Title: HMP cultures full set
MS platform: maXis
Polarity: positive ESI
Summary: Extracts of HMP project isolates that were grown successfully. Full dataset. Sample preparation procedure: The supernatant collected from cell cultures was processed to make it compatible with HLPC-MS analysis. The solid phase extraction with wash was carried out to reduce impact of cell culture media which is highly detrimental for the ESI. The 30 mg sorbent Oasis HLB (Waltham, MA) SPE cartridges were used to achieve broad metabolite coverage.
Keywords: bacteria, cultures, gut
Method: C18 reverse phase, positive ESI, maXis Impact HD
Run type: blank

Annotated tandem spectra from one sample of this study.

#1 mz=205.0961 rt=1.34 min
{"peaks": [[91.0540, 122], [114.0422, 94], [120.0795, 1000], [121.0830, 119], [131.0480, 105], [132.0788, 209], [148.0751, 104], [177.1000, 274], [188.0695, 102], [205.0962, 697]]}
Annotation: Ion formula C11H13N2O2+; adduct and structure open. Class: Carboxylic acids and derivatives. Confidence 1.00.
Fragment ions: m/z 205.0962 C11H13N2O2+ precursor | m/z 188.0695 C11H10NO2+ loss of NH3 | m/z 177.1000 C10H13N2O+ loss of CO | m/z 148.0751 C9H10NO+ loss of C2H3NO | m/z 132.0788 C9H10N+ loss of C2H3NO2 | m/z 131.0480 C9H7O+ loss of C2H6N2O | m/z 120.0795 C8H10N+ loss of C3H3NO2 | m/z 91.0540 C7H7+

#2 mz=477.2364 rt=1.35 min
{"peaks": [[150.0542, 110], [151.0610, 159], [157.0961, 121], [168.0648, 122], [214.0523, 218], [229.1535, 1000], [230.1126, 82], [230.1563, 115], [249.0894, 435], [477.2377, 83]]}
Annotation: Ion C20H37N4O7S+, likely [M+H]+ of C20H36N4O7S; structure open. Confidence 0.91.
Ranked candidates for C20H36N4O7S [M+H]+: 0.08 CCC(C)C(NC(=O)C1CCCN1C(=O)C(CCS(C)=O)NC(=O)C(N)C(C)O)C(=O)O (in silico) | 0.03 CC(C)CC(NC(=O)C1CCCN1C(=O)C(CCS(C)=O)NC(=O)C(N)C(C)O)C(=O)O (in silico) | 0.89 other
Fragment ions: m/z 477.2377 C20H37N4O7S+ precursor | m/z 230.1126 C9H16N3O4+ | m/z 229.1535 C11H21N2O3+ | m/z 214.0523 C9H12NO3S+ | m/z 168.0648 C8H10NO3+ | m/z 157.0961 C7H13N2O2+ | m/z 151.0610 C6H7N4O+ | m/z 150.0542 C8H8NO2+

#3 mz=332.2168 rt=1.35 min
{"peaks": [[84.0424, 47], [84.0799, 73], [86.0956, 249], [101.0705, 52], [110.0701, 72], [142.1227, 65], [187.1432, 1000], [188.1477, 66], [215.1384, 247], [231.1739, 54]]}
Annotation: Ion C15H30N3O5+, likely [M+H]+ of C15H29N3O5; structure open. Confidence 0.94.
Ranked candidates for C15H29N3O5 [M+H]+: 0.16 Thr-Leu-Val, CC(C)CC(NC(=O)C(N)C(C)O)C(=O)NC(C(=O)O)C(C)C | 0.11 Thr-Ile-Val, CCC(C)C(NC(=O)C(N)C(C)O)C(=O)NC(C(=O)O)C(C)C | 0.73 other
Fragment ions: m/z 215.1384 C10H19N2O3+ | m/z 187.1432 C9H19N2O2+ | m/z 142.1227 C8H16NO+ | m/z 110.0701 C5H8N3+ | m/z 101.0705 C4H9N2O+ | m/z 86.0956 C5H12N+ | m/z 84.0799 C5H10N+

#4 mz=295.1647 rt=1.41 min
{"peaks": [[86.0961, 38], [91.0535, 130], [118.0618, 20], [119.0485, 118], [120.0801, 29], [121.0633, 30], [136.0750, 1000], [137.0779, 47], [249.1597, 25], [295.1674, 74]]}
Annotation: H-Tyr-Leu-OH, C15H22N2O4, [M+H]+, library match (level 2). SMILES c1cc(O)ccc1CC(N)C(=O)NC(CC(C)C)C(=O)O Could also be H-Tyr-Ile-OH (CCC(C)C(NC(=O)C(N)Cc1ccc(O)cc1)C(=O)O).
Fragment ions: m/z 136.0750 C8H10NO+ | m/z 121.0633 C8H9O+ | m/z 119.0485 C8H7O+ | m/z 91.0535 C7H7+ | m/z 86.0961 C5H12N+

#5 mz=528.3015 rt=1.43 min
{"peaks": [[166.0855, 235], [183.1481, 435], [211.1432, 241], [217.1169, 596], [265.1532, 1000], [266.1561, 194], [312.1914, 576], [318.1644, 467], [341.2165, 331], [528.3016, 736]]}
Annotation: Ion C24H42N5O8+, likely [M+H]+ of C24H41N5O8; structure open. Class: Polypeptides. Confidence 0.99.
Fragment ions: m/z 528.3016 C24H42N5O8+ precursor | m/z 318.1644 C13H24N3O6+ | m/z 265.1532 C14H21N2O3+ | m/z 217.1169 C9H17N2O4+ | m/z 211.1432 C11H19N2O2+ | m/z 183.1481 C10H19N2O+ | m/z 166.0855 C9H12NO2+

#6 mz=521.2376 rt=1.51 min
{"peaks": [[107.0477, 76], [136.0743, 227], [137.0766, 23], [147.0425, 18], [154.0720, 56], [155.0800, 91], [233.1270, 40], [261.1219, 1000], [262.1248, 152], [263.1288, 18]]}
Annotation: Ion formula C28H33N4O6+; adduct and structure open. Class: Carboxylic acids and derivatives. Confidence 1.00.
Fragment ions: m/z 261.1219 C14H17N2O3+ | m/z 233.1270 C13H17N2O2+ | m/z 155.0800 C7H11N2O2+ | m/z 136.0743 C8H10NO+ | m/z 107.0477 C7H7O+

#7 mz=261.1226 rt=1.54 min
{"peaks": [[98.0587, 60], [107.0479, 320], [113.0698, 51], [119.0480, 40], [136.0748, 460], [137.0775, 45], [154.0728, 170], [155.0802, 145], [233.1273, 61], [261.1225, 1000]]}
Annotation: C14H16N2O3, seen as [M+H]+. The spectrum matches cyclo(tyrosyl-prolyl), O=C1C(Cc2ccc(O)cc2)N=C(O)C2CCCN12 (MSI level 2). Compound class: Carboxylic acids and derivatives.
Fragment ions: m/z 261.1225 C14H17N2O3+ precursor | m/z 233.1273 C13H17N2O2+ loss of CO | m/z 155.0802 C7H11N2O2+ (*C1N=C(O)C2CCCN2C1=O) | m/z 154.0728 C7H10N2O2+• | m/z 136.0748 C8H10NO+ tyrosine immonium | m/z 119.0480 C8H7O+ | m/z 113.0698 C5H9N2O+ | m/z 107.0479 C7H7O+ hydroxybenzyl | m/z 98.0587 C5H8NO+

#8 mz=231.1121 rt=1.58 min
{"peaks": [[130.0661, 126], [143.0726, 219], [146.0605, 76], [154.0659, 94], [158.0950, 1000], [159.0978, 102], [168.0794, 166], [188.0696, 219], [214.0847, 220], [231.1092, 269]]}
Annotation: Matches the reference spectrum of Tetrahydroharman-3-carboxylic acid. Formula C13H14N2O2, ion [M+H]+, structure CC1NC(C(=O)O)Cc2c1[nH]c1ccccc21. Compound class: Alkaloids and derivatives / Harmala alkaloids.
Fragment ions: m/z 231.1092 C13H15N2O2+ precursor | m/z 214.0847 C13H12NO2+ loss of NH3 | m/z 188.0696 C11H10NO2+ loss of C2H5N | m/z 168.0794 C12H10N+ loss of CH5NO2 | m/z 158.0950 C11H12N+ loss of C2H3NO2 | m/z 143.0726 C10H9N+•

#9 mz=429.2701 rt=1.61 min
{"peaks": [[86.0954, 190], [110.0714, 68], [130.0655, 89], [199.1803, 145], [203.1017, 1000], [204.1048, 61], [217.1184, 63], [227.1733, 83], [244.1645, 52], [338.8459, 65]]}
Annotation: Ion C20H37N4O6+, likely [M+H]+ of C20H36N4O6; structure open. Confidence 0.96.
Fragment ions: m/z 244.1645 C11H22N3O3+ | m/z 227.1733 C12H23N2O2+ | m/z 203.1017 C8H15N2O4+ | m/z 199.1803 C11H23N2O+ | m/z 86.0954 C5H12N+

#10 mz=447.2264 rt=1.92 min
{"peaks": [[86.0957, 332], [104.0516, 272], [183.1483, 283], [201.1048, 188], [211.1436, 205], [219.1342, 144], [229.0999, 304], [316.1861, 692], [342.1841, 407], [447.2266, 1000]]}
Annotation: Ion C19H35N4O6S+, likely [M+H]+ of C19H34N4O6S; structure open. Confidence 0.99.
Ranked candidates for C19H34N4O6S [M+H]+: 0.08 CSCCC(N)C(=O)N1CCCC1C(=O)NC(CC(C)C)C(=O)NC(CO)C(=O)O (in silico) | 0.07 CCC(C)C(NC(=O)C1CCCN1C(=O)C(N)CCSC)C(=O)NC(CO)C(=O)O (in silico) | 0.85 other
Fragment ions: m/z 447.2266 C19H35N4O6S+ precursor | m/z 342.1841 C16H28N3O3S+ | m/z 219.1342 C12H17N3O+• | m/z 211.1436 C11H19N2O2+ | m/z 201.1048 C9H17N2OS+ | m/z 183.1483 C10H19N2O+ | m/z 104.0516 C4H10NS+ | m/z 86.0957 C5H12N+

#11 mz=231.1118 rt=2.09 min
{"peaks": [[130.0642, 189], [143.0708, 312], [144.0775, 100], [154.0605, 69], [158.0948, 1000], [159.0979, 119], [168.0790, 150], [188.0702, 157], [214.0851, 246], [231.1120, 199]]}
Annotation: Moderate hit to Tetrahydroharman-3-carboxylic acid, CC1NC(C(=O)O)Cc2c1[nH]c1ccccc21; C13H14N2O2 as [M+H]+. The formula is firmer than the structure. Compound class: Alkaloids and derivatives / Harmala alkaloids.
Fragment ions: m/z 231.1120 C13H15N2O2+ precursor | m/z 214.0851 C13H12NO2+ loss of NH3 | m/z 188.0702 C11H10NO2+ loss of C2H5N | m/z 168.0790 C12H10N+ loss of CH5NO2 | m/z 158.0948 C11H12N+ loss of C2H3NO2 | m/z 143.0708 C10H9N+• | m/z 130.0642 C9H8N+

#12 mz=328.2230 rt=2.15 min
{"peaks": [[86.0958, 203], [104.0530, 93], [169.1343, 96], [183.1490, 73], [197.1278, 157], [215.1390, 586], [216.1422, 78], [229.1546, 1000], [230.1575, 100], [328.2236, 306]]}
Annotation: Ion C16H30N3O4+, likely [M+H]+ of C16H29N3O4; structure open. Class: Carboxylic acids and derivatives. Confidence 0.95.
Ranked candidates for C16H29N3O4 [M+H]+: 0.50 Diprotin B, CC(C)CC(NC(=O)C1CCCN1C(=O)C(N)C(C)C)C(=O)O | 0.31 CCC(C)C(NC(=O)C1CCCN1C(=O)C(N)C(C)C)C(=O)O | 0.19 other
Fragment ions: m/z 328.2236 C16H30N3O4+ precursor | m/z 229.1546 C11H21N2O3+ loss of C5H9NO | m/z 215.1390 C13H17N3+• | m/z 197.1278 C10H17N2O2+ | m/z 183.1490 C10H19N2O+ | m/z 86.0958 C5H12N+

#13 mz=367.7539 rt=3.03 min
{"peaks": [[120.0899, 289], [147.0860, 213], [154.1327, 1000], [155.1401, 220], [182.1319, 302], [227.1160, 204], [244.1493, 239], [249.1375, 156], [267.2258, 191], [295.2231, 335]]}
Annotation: Unknown.

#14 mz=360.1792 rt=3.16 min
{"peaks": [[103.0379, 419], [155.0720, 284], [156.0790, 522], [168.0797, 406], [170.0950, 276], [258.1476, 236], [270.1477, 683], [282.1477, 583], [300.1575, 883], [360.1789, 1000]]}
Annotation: Ion C20H26NO5+, likely [M+H]+ of C20H25NO5; structure open. Confidence 0.95.
Fragment ions: m/z 360.1789 C20H26NO5+ precursor | m/z 300.1575 C18H22NO3+ loss of C2H4O2 | m/z 282.1477 C18H20NO2+ loss of C2H6O3 | m/z 270.1477 C17H20NO2+ loss of C3H6O3 | m/z 258.1476 C16H20NO2+ | m/z 170.0950 C12H12N+ | m/z 168.0797 C12H10N+ | m/z 156.0790 C11H10N+ | m/z 155.0720 C11H9N+• | m/z 103.0379 C4H7O3+

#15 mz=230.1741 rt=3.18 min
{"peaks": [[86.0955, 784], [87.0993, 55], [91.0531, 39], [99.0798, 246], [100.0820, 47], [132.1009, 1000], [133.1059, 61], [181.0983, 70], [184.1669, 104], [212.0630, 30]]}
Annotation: Ion C12H24NO3+, likely [M+H]+ of C12H23NO3; structure open. Class: Carboxylic acids and derivatives. Confidence 1.00.
Fragment ions: m/z 184.1669 C11H22NO+ loss of CH2O2 | m/z 132.1009 C6H14NO2+ loss of C6H10O | m/z 99.0798 C6H11O+ | m/z 86.0955 C5H12N+

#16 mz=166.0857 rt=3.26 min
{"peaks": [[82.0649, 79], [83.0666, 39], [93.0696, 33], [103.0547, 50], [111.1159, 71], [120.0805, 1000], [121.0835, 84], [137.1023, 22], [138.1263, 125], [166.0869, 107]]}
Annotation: Ion formula C9H12NO2+; adduct and structure open. Confidence 1.00.
Ranked candidates for C9H8O2 [M+NH4]+: 0.30 Cinnamic acid, O=C(O)C=Cc1ccccc1 | 0.70 other
Fragment ions: m/z 166.0869 C9H12NO2+ precursor | m/z 120.0805 C8H10N+ loss of CH2O2 | m/z 82.0649 C5H8N+ loss of C4H4O2

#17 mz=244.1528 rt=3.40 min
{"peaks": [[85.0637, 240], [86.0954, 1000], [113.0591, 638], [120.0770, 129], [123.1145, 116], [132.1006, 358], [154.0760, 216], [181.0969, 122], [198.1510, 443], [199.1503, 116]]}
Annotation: Ion formula C12H22NO4+; adduct and structure open. Class: Carboxylic acids and derivatives. Confidence 1.00.
Fragment ions: m/z 154.0760 C12H10+• | m/z 132.1006 C6H14NO2+ | m/z 113.0591 C6H9O2+ | m/z 86.0954 C5H12N+ | m/z 85.0637 C5H9O+

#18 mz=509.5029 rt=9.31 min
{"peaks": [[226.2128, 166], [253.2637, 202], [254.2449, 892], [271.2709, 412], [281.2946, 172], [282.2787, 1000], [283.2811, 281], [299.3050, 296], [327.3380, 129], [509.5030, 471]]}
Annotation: Ion C32H65N2O2+, likely [M+H]+ of C32H64N2O2; structure open. Confidence 0.94.
Ranked candidates for C32H64N2O2 [M+H]+: 0.50 N-[2-(tetradecanoylamino)ethyl]hexadecanamide, CCCCCCCCCCCCCCCC(=O)NCCNC(=O)CCCCCCCCCCCCC | 0.50 other
Fragment ions: m/z 509.5030 C32H65N2O2+ precursor | m/z 299.3050 C18H39N2O+ | m/z 282.2787 C18H36NO+ | m/z 281.2946 C18H37N2+ | m/z 271.2709 C16H35N2O+ | m/z 254.2449 C16H32NO+ | m/z 253.2637 C16H33N2+
